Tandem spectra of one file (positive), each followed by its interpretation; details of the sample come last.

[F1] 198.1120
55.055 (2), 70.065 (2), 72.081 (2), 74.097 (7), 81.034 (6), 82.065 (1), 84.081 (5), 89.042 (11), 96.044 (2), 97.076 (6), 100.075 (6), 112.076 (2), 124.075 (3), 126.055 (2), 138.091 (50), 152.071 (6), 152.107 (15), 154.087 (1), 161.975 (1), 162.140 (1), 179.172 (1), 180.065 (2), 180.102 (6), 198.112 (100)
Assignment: Composition C10H16NO3+; not identified further. Confidence 0.99. RT = 0.6 min.
Peaks: 74.097 C4H12N+; 81.034 C5H5O+; 84.081 C5H10N+; 100.075 C5H10NO+ loss of C5H6O2; 112.076 C6H10NO+ loss of C4H6O2; 124.075 C7H10NO+ loss of C3H6O2; 138.091 C8H12NO+ loss of C2H4O2; 152.071 C8H10NO2+ loss of C2H6O; 152.107 C9H14NO+ loss of CH2O2; 180.102 C10H14NO2+ loss of H2O; 198.112 C10H16NO3+ precursor

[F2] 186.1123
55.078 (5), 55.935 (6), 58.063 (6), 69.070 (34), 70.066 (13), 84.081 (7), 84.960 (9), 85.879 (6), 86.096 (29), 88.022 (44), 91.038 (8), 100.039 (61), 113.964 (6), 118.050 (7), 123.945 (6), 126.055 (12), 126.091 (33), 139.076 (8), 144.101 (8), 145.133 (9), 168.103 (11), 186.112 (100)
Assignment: Composition C9H16NO3+; not identified further. Confidence 0.95. RT = 0.6 min.
Peaks: 69.070 C5H9+; 70.066 C4H8N+; 84.081 C5H10N+; 86.096 C5H12N+; 100.039 C4H6NO2+ loss of C5H10O; 118.050 C4H8NO3+ loss of C5H8; 126.055 C6H8NO2+ loss of C3H8O; 126.091 C7H12NO+ loss of C2H4O2; 139.076 C8H11O2+ loss of CH5NO; 144.101 C7H14NO2+ loss of C2H2O; 186.112 C9H16NO3+ precursor

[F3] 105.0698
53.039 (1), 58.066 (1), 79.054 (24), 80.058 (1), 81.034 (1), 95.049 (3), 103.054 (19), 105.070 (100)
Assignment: Composition C8H9+; not identified further. Confidence 1.00. RT = 0.6 min.
Peaks: 53.039 C4H5+ loss of C4H4; 79.054 C6H7+ loss of C2H2; 105.070 C8H9+ precursor

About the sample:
Sample origin: Rattus norvegicus
MS platform: Q Exactive
Preparation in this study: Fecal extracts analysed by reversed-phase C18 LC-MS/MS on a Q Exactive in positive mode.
Material: feces
Treatment: prebiotic diet
Study: ONR Primary - Rat - fecal
Repository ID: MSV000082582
